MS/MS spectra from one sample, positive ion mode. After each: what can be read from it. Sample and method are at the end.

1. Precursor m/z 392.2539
(207.1131 m/z, 7) (C11H15N2O2+ loss of C10H19NO2)
(224.1372 m/z, 5)
(307.2182 m/z, 5)
(308.1978 m/z, 100) (C16H26N3O3+ loss of C5H8O)
(351.1832 m/z, 8)
(374.2457 m/z, 72) (C21H32N3O3+ loss of H2O)
(392.2570 m/z, 91) (precursor)
Call: C21H34N3O4+; most likely C21H33N3O4 as [M+H]+. No structure assigned. Class: Benzene and substituted derivatives. (p = 0.99). tR 1222 s.
Ranked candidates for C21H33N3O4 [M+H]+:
  4% CC(C)(C)C(=O)Nc1cc(NC(=O)C(C)(C)C)c(O)c(NC(=O)C(C)(C)C)c1 (in silico)
  4% CC(C)CC(=O)Nc1cc(NC(=O)CC(C)C)c(O)c(NC(=O)CC(C)C)c1 (in silico)
  3% CCCCC(=O)Nc1cc(NC(=O)CCCC)c(O)c(NC(=O)CCCC)c1 (in silico)
  89% other

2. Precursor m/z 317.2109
(135.0423 m/z, 2)
(135.0811 m/z, 4) (C9H11O+ loss of C11H18O2)
(145.1016 m/z, 2) (C11H13+ loss of C9H16O3)
(151.0749 m/z, 3) (C9H11O2+ loss of C11H18O)
(179.0711 m/z, 2) (C10H11O3+ loss of C10H18)
(183.1216 m/z, 1)
(189.1199 m/z, 1)
(193.1208 m/z, 3)
(197.1377 m/z, 1)
(201.1374 m/z, 1)
(211.1516 m/z, 3) (C16H19+ loss of C4H10O3)
(217.1274 m/z, 2)
(217.1502 m/z, 1)
(227.0837 m/z, 2)
(243.1309 m/z, 2)
(253.1940 m/z, 3) (C19H25+ loss of CH2O2 + H2O)
(257.1632 m/z, 2)
(271.1666 m/z, 1)
(271.2114 m/z, 12)
(299.1631 m/z, 2)
(299.2037 m/z, 13) (C20H27O2+ loss of H2O)
(317.2120 m/z, 100) (precursor)
Call: Ion formula C20H29O3+; adduct and structure open. (p = 0.96). tR 1192 s.

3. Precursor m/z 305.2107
(109.1026 m/z, 3) (C8H13+ loss of C11H16O3)
(135.1136 m/z, 3)
(159.1206 m/z, 3)
(163.1529 m/z, 2)
(171.1194 m/z, 3) (C13H15+ loss of C6H14O3)
(187.1220 m/z, 2)
(189.1290 m/z, 10) (C13H17O+ loss of C6H12O2)
(199.0977 m/z, 2)
(199.1497 m/z, 5) (C15H19+ loss of C4H10O3)
(217.1469 m/z, 9)
(221.1614 m/z, 4)
(229.1945 m/z, 4) (C17H25+ loss of C2H4O3)
(231.2121 m/z, 2) (C17H27+ loss of C2H2O3)
(241.1923 m/z, 2)
(245.0961 m/z, 3)
(259.2020 m/z, 9)
(259.2236 m/z, 3)
(263.2026 m/z, 3) (C17H27O2+ loss of C2H2O)
(269.1832 m/z, 2)
(277.2170 m/z, 22) (C18H29O2+ loss of CO)
(287.2017 m/z, 26) (C19H27O2+ loss of H2O)
(305.2100 m/z, 100) (precursor)
Call: Ion formula C19H29O3+; adduct and structure open. (p = 0.99). tR 1233 s.

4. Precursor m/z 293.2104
(99.0803 m/z, 3) (C6H11O+ loss of C12H18O2)
(119.0845 m/z, 1) (C9H11+ loss of C9H18O3)
(131.0900 m/z, 3)
(149.0181 m/z, 2)
(149.0933 m/z, 2)
(149.1421 m/z, 2)
(151.1128 m/z, 29) (C10H15O+ loss of C8H14O2)
(159.1146 m/z, 2)
(163.1141 m/z, 4) (C11H15O+ loss of C7H14O2)
(177.1217 m/z, 1)
(177.1299 m/z, 4) (C12H17O+ loss of C6H12O2)
(179.1103 m/z, 2)
(187.1091 m/z, 1)
(191.1436 m/z, 4) (C13H19O+ loss of C5H10O2)
(205.1195 m/z, 2)
(237.1424 m/z, 2)
(247.0888 m/z, 1)
(247.2073 m/z, 3) (C17H27O+ loss of CH2O2)
(257.1884 m/z, 1) (C18H25O+ loss of 2 H2O)
(257.1988 m/z, 2)
(275.2022 m/z, 19) (C18H27O2+ loss of H2O)
(293.2122 m/z, 100) (precursor)
Call: Ion formula C18H29O3+; adduct and structure open. (p = 0.92). tR 1222 s.

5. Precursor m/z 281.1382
(69.0351 m/z, 9) (C4H5O+)
(83.0493 m/z, 3)
(91.0387 m/z, 3)
(107.0851 m/z, 9) (C8H11+ loss of C7H10O5)
(111.0460 m/z, 4) (C6H7O2+ loss of C9H14O3)
(111.1172 m/z, 3)
(119.0858 m/z, 8) (C9H11+ loss of C6H10O5)
(129.0551 m/z, 8) (C6H9O3+ loss of C9H12O2)
(133.1045 m/z, 3)
(135.0807 m/z, 100) (C9H11O+ loss of C6H10O4)
(147.0656 m/z, 16) (C6H11O4+ loss of C9H10O)
(147.1160 m/z, 3)
(149.1318 m/z, 2)
(150.0281 m/z, 2)
(151.1138 m/z, 3)
(189.1676 m/z, 3)
(221.0974 m/z, 2)
(245.2234 m/z, 4)
(245.2352 m/z, 3)
(263.1969 m/z, 4)
(263.2379 m/z, 9)
(281.1394 m/z, 36) (precursor)
Call: Ion formula C15H21O5+; adduct and structure open. (p = 0.99). tR 1198 s.
Ranked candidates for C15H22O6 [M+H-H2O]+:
  10% Cc1ccc(C2OC(CO)C(O)C(C(O)CO)O2)cc1C
  5% Cc1ccc(C2OCC(O)C(C(O)C(O)CO)O2)cc1C
  85% other

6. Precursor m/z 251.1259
(71.0862 m/z, 5) (C5H11+ loss of C9H8O4)
(99.0816 m/z, 8) (C6H11O+ loss of C8H8O3)
(105.0361 m/z, 6)
(121.0294 m/z, 7) (C7H5O2+ loss of C7H14O2)
(135.1154 m/z, 16)
(139.0387 m/z, 32) (C7H7O3+ loss of C7H12O)
(149.0233 m/z, 100) (C8H5O3+ loss of C6H14O)
(153.1263 m/z, 9) (C10H17O+ loss of C4H2O3)
(163.0699 m/z, 4)
(177.0552 m/z, 48) (C10H9O3+ loss of C4H10O)
(191.1831 m/z, 11)
(205.0868 m/z, 15) (C12H13O3+ loss of C2H6O)
(205.1957 m/z, 7)
(215.1816 m/z, 6)
(217.1442 m/z, 10)
(219.1591 m/z, 22)
(219.1794 m/z, 10)
(223.1477 m/z, 10)
(233.1466 m/z, 8)
(233.1901 m/z, 15)
(233.2264 m/z, 6)
(251.1276 m/z, 34) (precursor)
Call: C14H19O4+; most likely C14H18O4 as [M+H]+. No structure assigned. Class: Benzene and substituted derivatives. (p = 0.92). tR 1240 s.

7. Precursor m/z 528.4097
(71.0861 m/z, 12) (C5H11+)
(85.1011 m/z, 12) (C6H13+)
(89.0633 m/z, 27)
(117.0887 m/z, 5)
(133.0893 m/z, 43)
(141.1665 m/z, 8)
(177.1107 m/z, 43)
(185.1930 m/z, 33) (C12H25O+)
(221.1367 m/z, 8)
(229.2077 m/z, 7)
(229.2189 m/z, 19) (C14H29O2+)
(229.2396 m/z, 5)
(265.1758 m/z, 8)
(273.2422 m/z, 32) (C16H33O3+)
(327.1837 m/z, 6)
(371.2305 m/z, 28) (C16H35O9+ loss of C10H23N)
(371.2572 m/z, 6)
(489.3354 m/z, 22)
(511.3531 m/z, 10)
(511.3814 m/z, 100) (C26H55O9+ loss of NH3)
(511.4065 m/z, 34)
(528.4162 m/z, 26) (precursor)
Call: Ion formula C26H58NO9+; adduct and structure open. (p = 1.00). tR 1253 s.

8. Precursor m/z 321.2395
(95.0843 m/z, 3)
(109.1034 m/z, 4)
(120.0812 m/z, 5)
(121.0988 m/z, 3)
(149.1316 m/z, 17) (C11H17+ loss of C9H16O3)
(159.1155 m/z, 4)
(167.0871 m/z, 6) (C13H11+ loss of C7H22O3)
(201.0897 m/z, 3)
(217.1575 m/z, 8) (C15H21O+ loss of C5H12O2)
(234.1848 m/z, 4)
(247.1637 m/z, 5)
(257.2255 m/z, 5) (C19H29+ loss of CH2O2 + H2O)
(261.1888 m/z, 9) (C17H25O2+ loss of C3H8O)
(263.1601 m/z, 4)
(263.1985 m/z, 11)
(275.0981 m/z, 7)
(275.2108 m/z, 7)
(275.2335 m/z, 8)
(277.2045 m/z, 4)
(285.2253 m/z, 14) (C20H29O+ loss of 2 H2O)
(285.2438 m/z, 11)
(303.2336 m/z, 100) (C20H31O2+ loss of H2O)
Call: Ion formula C20H33O3+; adduct and structure open. (p = 0.96). tR 1246 s.

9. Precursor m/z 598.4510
(57.0356 m/z, 37) (C3H5O+)
(59.0537 m/z, 4)
(81.0669 m/z, 9)
(99.0782 m/z, 29)
(101.0956 m/z, 6) (C6H13O+)
(117.0914 m/z, 10) (C6H13O2+)
(157.1223 m/z, 100) (C9H17O2+)
(175.1391 m/z, 9)
(215.1601 m/z, 11)
(215.1706 m/z, 13)
(581.4301 m/z, 29) (C30H61O10+ loss of NH3)
Call: C30H64NO10+; most likely C30H60O10 as [M+NH4]+. No structure assigned. (p = 0.95). tR 1247 s.
Ranked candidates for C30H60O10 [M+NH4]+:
  8% C=CCOCC(C)OCC(C)OCC(C)OCC(C)OCC(C)OCC(C)OCC(C)OCC(C)OCC(C)O (in silico)
  8% C=CCOC(C)COC(C)COC(C)COC(C)COC(C)COC(C)COC(C)COC(C)COC(C)CO (in silico)
  84% other

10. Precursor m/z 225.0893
(165.0698 m/z, 13) (C13H9+ loss of C2H4O2)
(197.0973 m/z, 74) (C14H13O+ loss of CO)
(225.0921 m/z, 100) (precursor)
Call: Ion formula C15H13O2+; adduct and structure open. (p = 1.00). tR 1201 s.
Ranked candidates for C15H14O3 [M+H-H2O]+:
  49% methyl 2-hydroxy-2,2-diphenylacetate, COC(=O)C(O)(c1ccccc1)c1ccccc1
  51% other

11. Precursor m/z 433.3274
(133.0859 m/z, 6)
(145.0981 m/z, 3)
(255.2111 m/z, 37) (C19H27+ loss of C8H18O4)
(273.2240 m/z, 76) (C19H29O+ loss of C8H16O3)
(357.2774 m/z, 10) (C24H37O2+ loss of C3H8O2)
(374.1516 m/z, 4)
(379.3190 m/z, 3)
(397.3106 m/z, 5) (C27H41O2+ loss of 2 H2O)
(415.3197 m/z, 100) (C27H43O3+ loss of H2O)
(433.3318 m/z, 89) (precursor)
Call: C27H45O4+; most likely C27H44O4 as [M+H]+. No structure assigned. (p = 0.93). tR 1251 s.
Ranked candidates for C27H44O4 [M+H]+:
  10% Barbourgenin, CC1C2C(CC3C4CCC5CC(O)CCC5(C)C4CCC32C)OC12CCC(CO)CO2
  6% CC1C2C(CC3C4CCC5CC(O)CCC5(C)C4CCC32C)OC12CCC(C)(O)CO2
  5% CC1COC(C2(O)OC3CC4C5CCC6CC(O)CCC6(C)C5CCC4(C)C3C2C)C1
  5% CC1COC2(OC3CC4C5CCC6CC(O)CCC6(C)C5CCC4(C)C3C2C)C(O)C1
  74% other

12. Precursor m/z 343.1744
(55.0210 m/z, 7)
(69.0714 m/z, 4) (C5H9+)
(113.0607 m/z, 100) (C6H9O2+)
(141.0911 m/z, 65) (C8H13O2+)
(185.0791 m/z, 5)
(237.2247 m/z, 3)
(281.0398 m/z, 4)
(297.1435 m/z, 3)
(343.1783 m/z, 3) (precursor)
Call: Ion formula C17H27O7+; adduct and structure open. This ion alone may not settle the call. (p = 0.91). tR 1224 s.

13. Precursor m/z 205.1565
(95.0902 m/z, 3)
(107.0880 m/z, 3)
(131.0886 m/z, 9)
(145.1022 m/z, 11) (C11H13+ loss of C3H8O)
(147.1188 m/z, 6) (C11H15+ loss of C3H6O)
(149.0269 m/z, 6)
(159.1184 m/z, 5) (C12H15+ loss of C2H6O)
(161.1337 m/z, 30) (C12H17+ loss of C2H4O)
(187.1502 m/z, 100) (C14H19+ loss of H2O)
Call: Ion formula C14H21O+; adduct and structure open. (p = 0.99). tR 1194 s.
Ranked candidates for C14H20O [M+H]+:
  10% 4-(8-tricyclo[5.2.1.02,6]decanylidene)butanal, O=CCCC=C1CC2CC1C1CCCC21
  90% other

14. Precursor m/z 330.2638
(139.1125 m/z, 19) (C9H15O+ loss of C9H21NO3)
(171.1002 m/z, 3)
(181.1223 m/z, 2)
(231.2146 m/z, 4)
(241.1962 m/z, 3)
(249.2242 m/z, 3)
(259.2073 m/z, 4) (C18H27O+ loss of H9NO3)
(277.2186 m/z, 81) (C18H29O2+ loss of 2 H2O + NH3)
(295.2301 m/z, 100) (C18H31O3+ loss of H2O + NH3)
(313.2378 m/z, 9) (C18H33O4+ loss of NH3)
Call: C18H36NO4+; most likely C18H32O4 as [M+NH4]+. No structure assigned. (p = 0.98). tR 1222 s.

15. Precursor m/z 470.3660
(71.0872 m/z, 4) (C5H11+)
(85.1023 m/z, 4)
(89.0606 m/z, 29) (C4H9O2+)
(117.0916 m/z, 7) (C6H13O2+)
(127.1497 m/z, 6) (C9H19+)
(133.0866 m/z, 38) (C6H13O3+)
(171.1711 m/z, 11)
(171.1923 m/z, 3)
(177.1094 m/z, 17)
(177.1222 m/z, 12)
(215.2011 m/z, 16) (C13H27O2+)
(221.1429 m/z, 17)
(259.2286 m/z, 19)
(283.1641 m/z, 4)
(283.1907 m/z, 6)
(309.2026 m/z, 11)
(323.0596 m/z, 6)
(327.1948 m/z, 19)
(327.2112 m/z, 13)
(409.3034 m/z, 27)
(453.3489 m/z, 100) (C23H49O8+ loss of NH3)
(453.3884 m/z, 5)
Call: Ion formula C23H52NO8+; adduct and structure open. Class: Organooxygen compounds. (p = 0.97). tR 1206 s.

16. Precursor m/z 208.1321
(124.0763 m/z, 19) (C7H10NO+ loss of C5H8O)
(133.9234 m/z, 2)
(143.9577 m/z, 5)
(152.0346 m/z, 2)
(152.0708 m/z, 72) (C8H10NO2+ loss of C4H8)
(153.8500 m/z, 2)
(164.0922 m/z, 2)
(167.0404 m/z, 2)
(180.1397 m/z, 27) (C11H18NO+ loss of CO)
(208.1334 m/z, 100) (precursor)
Call: Ion formula C12H18NO2+; adduct and structure open. (p = 1.00). tR 1193 s.

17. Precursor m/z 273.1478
(101.0232 m/z, 22) (C4H5O3+ loss of C13H16)
(119.0504 m/z, 6) (C8H7O+ loss of C9H14O2)
(119.0932 m/z, 9)
(135.0809 m/z, 35) (C9H11O+ loss of C8H10O2)
(141.0560 m/z, 12) (C7H9O3+ loss of C10H12)
(145.0985 m/z, 13)
(145.1066 m/z, 6)
(149.1322 m/z, 9) (C11H17+ loss of C6H4O3)
(159.1151 m/z, 28)
(161.0612 m/z, 11) (C10H9O2+ loss of C7H12O)
(163.0754 m/z, 14) (C10H11O2+ loss of C7H10O)
(173.0629 m/z, 8)
(173.1326 m/z, 23) (C13H17+ loss of C4H4O3)
(181.0877 m/z, 27) (C10H13O3+ loss of C7H8)
(209.1377 m/z, 12)
(213.1278 m/z, 10) (C15H17O+ loss of C2H4O2)
(227.1417 m/z, 13) (C16H19O+ loss of CH2O2)
(237.1230 m/z, 9)
(237.1318 m/z, 8)
(255.1393 m/z, 31) (C17H19O2+ loss of H2O)
(255.2055 m/z, 14)
(273.1492 m/z, 100) (precursor)
Call: Ion formula C17H21O3+; adduct and structure open. (p = 0.92). tR 1212 s.

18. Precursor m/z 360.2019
(55.0189 m/z, 6) (C3H3O+)
(69.0721 m/z, 5) (C5H9+)
(113.0587 m/z, 100) (C6H9O2+)
(141.0917 m/z, 73) (C8H13O2+)
(185.0811 m/z, 22) (C9H13O4+ loss of C8H17NO3)
(213.1078 m/z, 4)
(302.1756 m/z, 3)
(343.1748 m/z, 14) (C17H27O7+ loss of NH3)
Call: C17H30NO7+; most likely C17H26O7 as [M+NH4]+. No structure assigned. (p = 0.96). tR 1222 s.

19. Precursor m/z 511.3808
(57.0762 m/z, 7)
(71.0837 m/z, 4)
(71.0907 m/z, 19)
(85.1003 m/z, 24) (C6H13+)
(89.0606 m/z, 100) (C4H9O2+)
(91.0760 m/z, 2)
(117.0937 m/z, 16)
(133.0847 m/z, 75) (C6H13O3+)
(133.0996 m/z, 18)
(141.1587 m/z, 8)
(141.1713 m/z, 5)
(177.1155 m/z, 83)
(185.1951 m/z, 29)
(223.1574 m/z, 16) (C10H23O5+)
(229.2203 m/z, 42)
(265.1624 m/z, 4)
(273.2270 m/z, 4)
(283.1677 m/z, 15)
(371.2261 m/z, 49) (C16H35O9+ loss of C10H20)
(493.3374 m/z, 10)
Call: Ion formula C26H55O9+; adduct and structure open. This ion alone may not settle the call. (p = 0.96). tR 1252 s.

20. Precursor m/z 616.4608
(57.0725 m/z, 4)
(71.0881 m/z, 10)
(73.0664 m/z, 2)
(85.1049 m/z, 5)
(89.0600 m/z, 31) (C4H9O2+)
(117.0943 m/z, 4)
(133.0859 m/z, 71) (C6H13O3+)
(141.1645 m/z, 25) (C10H21+)
(177.1090 m/z, 46)
(185.1844 m/z, 9)
(185.2002 m/z, 7)
(221.1345 m/z, 30) (C17H17+)
(229.2153 m/z, 31) (C14H29O2+)
(273.2342 m/z, 6)
(273.2445 m/z, 11) (C16H33O3+)
(335.2810 m/z, 6) (C18H39O5+)
(459.2725 m/z, 15)
(459.3012 m/z, 11)
(599.3938 m/z, 13)
(599.4326 m/z, 100) (C30H63O11+ loss of NH3)
(599.4602 m/z, 8)
(616.4541 m/z, 38)
Call: C30H66NO11+; most likely C30H62O11 as [M+NH4]+. No structure assigned. Class: Organooxygen compounds. (p = 0.94). tR 1252 s.
Ranked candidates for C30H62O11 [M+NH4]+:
  46% CCCCCCCCCCOCCOCCOCCOCCOCCOCCOCCOCCOCCOCCO
  54% other

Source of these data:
Acquired on: TripleTOF 5600
Method: TripleTOF 5600+ positive, Phenyl-Hexyl nanoLC
Material: culture medium
Treatment: 1 M NaCl (optimal)
Run type: medium control
Dataset: Untargeted Metabolomics of cell-free extracts from Aspergillus sydowii grown under low- and high-salt conditions
Keywords: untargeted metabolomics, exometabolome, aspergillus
